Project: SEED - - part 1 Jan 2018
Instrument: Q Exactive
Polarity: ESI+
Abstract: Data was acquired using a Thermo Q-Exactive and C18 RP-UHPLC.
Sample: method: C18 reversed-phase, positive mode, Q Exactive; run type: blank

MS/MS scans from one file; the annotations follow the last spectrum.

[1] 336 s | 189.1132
- +++ [>25%]: 107.0604 [C6H7N2+],148.0868 [C8H10N3+],189.1140 [C10H13N4+ (precursor)]
- ++ [5-25%]: 108.9438,121.9729,123.9646,128.1083,136.9589,172.0866 [C10H10N3+]
- + [<5%]: 54.9217
[2] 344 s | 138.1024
- +++ [>25%]: 138.1024 [C7H12N3+ (precursor)]
- ++ [5-25%]: 97.0760 [C5H9N2+],121.0760 [C7H9N2+]
- + [<5%]: 56.0499 [C3H6N+],56.9426,57.0452 [C2H5N2+],69.0450 [C3H5N2+],70.0654 [C4H8N+],72.9373,80.0497 [C5H6N+],90.9475,95.0603 [C5H7N2+],96.0555 [C4H6N3+],96.0681,96.0807 [C6H10N+],98.0601,98.0713 [C4H8N3+],98.0964 [C6H12N+],110.0712 [C5H8N3+],111.0552,113.9636,131.9743
[3] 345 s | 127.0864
- +++ [>25%]: 58.0656 [C3H8N+],59.0608 [C2H7N2+],69.0338 [C4H5O+],85.0761 [C4H9N2+],127.0865 [C6H11N2O+ (precursor)]
- ++ [5-25%]: 60.0448 [C2H6NO+],68.0498 [C4H6N+],84.9598,85.0397 [C3H5N2O+],86.0601 [C4H8NO+],86.0792,99.0916 [C5H11N2+],109.0760 [C6H9N2+],110.0601 [C6H8NO+]
- + [<5%]: 70.0653,82.0652,83.0856,84.0443,86.0965,87.0552,102.9701
[4] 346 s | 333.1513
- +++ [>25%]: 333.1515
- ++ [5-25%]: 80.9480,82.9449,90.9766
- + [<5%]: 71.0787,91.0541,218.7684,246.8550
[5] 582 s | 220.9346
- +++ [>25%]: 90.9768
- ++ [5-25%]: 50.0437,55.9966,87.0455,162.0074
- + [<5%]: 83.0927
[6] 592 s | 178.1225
- +++ [>25%]: 119.0491 [C8H7O+],155.9749,178.1224 [C11H16NO+ (precursor)]
- ++ [5-25%]: 58.0654 [C3H8N+],88.0215,91.0541 [C7H7+],131.9742,149.9848
- + [<5%]: 90.9479,114.9484,115.9794,126.9722,128.9505,129.1195,129.9532,132.9590,132.9689,133.9895,141.9581,146.9612
[7] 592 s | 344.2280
- +++ [>25%]: 89.0597 [C4H9O2+],133.0861 [C6H13O3+]
- ++ [5-25%]: 72.9678,73.8952,105.0330 [C7H5O+],163.0755 [C10H11O2+],177.1126 [C8H17O4+],265.2182,327.2014 [C14H31O8+]
[8] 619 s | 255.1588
- +++ [>25%]: 195.1379 [C12H19O2+]
- ++ [5-25%]: 57.0703 [C4H9+],95.0855 [C7H11+],109.1014 [C8H13+],137.0962 [C9H13O+],139.0753 [C8H11O2+],149.1324 [C11H17+],151.1478 [C11H19+],167.1428 [C11H19O+],196.1414,255.1584 [C14H23O4+ (precursor)]
- + [<5%]: 81.0698,83.0854,125.0961 [C8H13O+],191.1426 [C13H19O+],193.1589
[9] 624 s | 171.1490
- +++ [>25%]: 72.0446 [C3H6NO+],89.0709 [C3H9N2O+],148.9773,171.1492 [C9H19N2O+ (precursor)]
- ++ [5-25%]: 83.0856 [C6H11+],88.9527,89.9064,130.9665,147.9454,148.9432
- + [<5%]: 55.0547 [C4H7+],59.9728,89.9397,106.9632,107.9506,125.9614,129.9351,130.0505
[10] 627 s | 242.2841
- +++ [>25%]: 57.0703 [C4H9+],71.0858 [C5H11+],242.2841 [C16H36N+ (precursor)]
- ++ [5-25%]: 85.1013 [C6H13+],131.9742,149.9851,159.9692,177.9797
- + [<5%]: 115.9791,133.9899,178.9604
[11] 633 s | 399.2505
- +++ [>25%]: 55.0547 [C4H7+],57.0703 [C4H9+],83.0856 [C6H11+],101.0961 [C6H13O+],199.0729 [C6H16O5P+],299.1610 [C12H28O6P+]
- ++ [5-25%]: 59.0496 [C3H7O+],98.9841 [H4O4P+],124.9996 [C2H6O4P+],143.0103 [C2H8O5P+],296.2937
- + [<5%]: 200.0762,225.0889,243.0990,300.1645,399.2505 [C18H40O7P+ (precursor)]
[12] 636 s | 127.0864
- +++ [>25%]: 59.0608 [C2H7N2+],69.0338 [C4H5O+],85.0397 [C3H5N2O+],85.0762 [C4H9N2+],127.0867 [C6H11N2O+ (precursor)]
- ++ [5-25%]: 58.0656 [C3H8N+],68.0500 [C4H6N+],86.0600 [C4H8NO+],86.0967,99.0918 [C5H11N2+],109.0759 [C6H9N2+],110.0601 [C6H8NO+]
- + [<5%]: 60.0448 [C2H6NO+],66.8888,71.0497,82.0652 [C5H8N+],83.0859,84.0446 [C4H6NO+],100.0753 [C5H10NO+],109.1009
[13] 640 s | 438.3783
- +++ [>25%]: 71.0857 [C5H11+],89.0597,133.0858,239.1488 [C10H23O6+]
- ++ [5-25%]: 57.0704 [C4H9+],85.1012 [C6H13+],177.1127,259.8356,421.3519 [C23H49O6+]
- + [<5%]: 65.0088,70.9583
[14] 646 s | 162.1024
- +++ [>25%]: 162.1025 [C9H12N3+ (precursor)]
- ++ [5-25%]: 120.0557 [C6H6N3+],122.0714 [C6H8N3+]
- + [<5%]: 54.0342 [C3H4N+],57.9869,81.0448 [C4H5N2+],82.0529,123.0787 [C6H9N3+•],136.0870 [C7H10N3+]
[15] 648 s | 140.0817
- +++ [>25%]: 98.0713 [C4H8N3+],99.0553 [C4H7N2O+],112.0869 [C5H10N3+],116.9719,122.0713 [C6H8N3+],140.0817 [C6H10N3O+ (precursor)]
- ++ [5-25%]: 57.0451 [C2H5N2+],58.0293 [C2H4NO+],59.0608 [C2H7N2+],85.0762 [C4H9N2+],99.0915
- + [<5%]: 57.9352,58.0655,71.0605,74.0966,95.0601,97.0764,98.0962,123.0668
[16] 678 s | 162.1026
- +++ [>25%]: 122.0714 [C6H8N3+],162.1025 [C9H12N3+ (precursor)]
- ++ [5-25%]: 54.0344 [C3H4N+],81.0449 [C4H5N2+],82.0527,120.0561 [C6H6N3+],121.0637 [C6H7N3+•],123.0785 [C6H9N3+•],136.0869 [C7H10N3+]
- + [<5%]: 76.0125,79.0295 [C4H3N2+],148.9394
[17] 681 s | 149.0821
- +++ [>25%]: 67.0294 [C3H3N2+],109.0762 [C6H9N2+],123.9642,149.0823 [C7H9N4+ (precursor)]
- ++ [5-25%]: 59.9816,97.8862,107.0607 [C6H7N2+],110.0840,120.0910,124.9680,133.0759
[18] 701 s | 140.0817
- +++ [>25%]: 98.0713 [C4H8N3+],112.0870 [C5H10N3+],116.9718,122.0713 [C6H8N3+],140.0817 [C6H10N3O+ (precursor)]
- ++ [5-25%]: 58.0656 [C3H8N+],85.0761 [C4H9N2+],99.0553 [C4H7N2O+],99.0916
- + [<5%]: 53.0640,53.0670,56.9453,58.0294,59.0608,71.0607 [C3H7N2+],82.0656,95.0604,97.0761,98.9607,100.0759,117.9794
[19] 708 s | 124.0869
- +++ [>25%]: 124.0869 [C6H10N3+ (precursor)]
- ++ [5-25%]: 81.0449 [C4H5N2+],82.0527,83.0605 [C4H7N2+]
- + [<5%]: 54.0343 [C3H4N+],56.0500 [C3H6N+],68.0498 [C4H6N+],95.0602 [C5H7N2+],96.0684,97.0763,107.0602 [C6H7N2+]

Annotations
1 (189.1132): Composition C10H13N4+; not identified further.
2 (138.1024): Composition C7H12N3+; not identified further.
3 (127.0864): Composition C6H11N2O+; not identified further.
4 (333.1513): Not annotated.
5 (220.9346): Unassigned.
6 (178.1225): Composition C11H16NO+; not identified further.
Structure candidates for C11H16NO [M]+, most likely first: (2-formylphenyl)methyl-trimethylazanium, C[N+](C)(C)Cc1ccccc1C=O (0.30); (3-formylphenyl)methyl-trimethylazanium, C[N+](C)(C)Cc1cccc(C=O)c1 (0.27); trimethyl(phenacyl)azanium, C[N+](C)(C)CC(=O)c1ccccc1 (0.10); (4-formylphenyl)methyl-trimethylazanium, C[N+](C)(C)Cc1ccc(C=O)cc1 (0.08); not listed (0.25)
7 (344.2280): heptaethylene glycol, OCCOCCOCCOCCOCCOCCOCCO or a close isomer (C14H30O8, [M+NH4]+).
Structure candidates for C14H30O8 [M+NH4]+, most likely first: heptaethylene glycol, OCCOCCOCCOCCOCCOCCOCCO (0.47); not listed (0.53)
8 (255.1588): C14H23O4+; most likely C14H22O4 as [M+H]+. No structure assigned.
9 (171.1490): Composition C9H19N2O+; not identified further.
Structure candidates for C9H18N2O [M+H]+, most likely first: 3-Cyclohexyl-1,1-dimethylurea, CN(C)C(=O)NC1CCCCC1 (0.23); not listed (0.77)
10 (242.2841): Composition C16H36N+; not identified further.
11 (399.2505): Tri(butoxyethyl)phosphate, CCCCOCCOP(=O)(OCCOCCCC)OCCOCCCC or a close isomer (C18H39O7P, [M+H]+).
Structure candidates for C18H39O7P [M+H]+, most likely first: Tri(butoxyethyl)phosphate, CCCCOCCOP(=O)(OCCOCCCC)OCCOCCCC (0.48); not listed (0.52)
12 (127.0864): Composition C6H11N2O+; not identified further.
13 (438.3783): C23H52NO6+; most likely C23H48O6 as [M+NH4]+. No structure assigned.
Structure candidates for C23H48O6 [M+NH4]+, most likely first: 2-[2-[2-[2-(2-tridecoxyethoxy)ethoxy]ethoxy]ethoxy]ethanol, CCCCCCCCCCCCCOCCOCCOCCOCCOCCO (0.30); not listed (0.70)
14 (162.1024): Composition C9H12N3+; not identified further.
15 (140.0817): Composition C6H10N3O+; not identified further.
16 (162.1026): C9H12N3+; most likely C9H11N3 as [M+H]+. No structure assigned.
17 (149.0821): Composition C7H9N4+; not identified further.
18 (140.0817): C6H10N3O+; most likely C6H9N3O as [M+H]+. No structure assigned.
19 (124.0869): Composition C6H10N3+; not identified further.
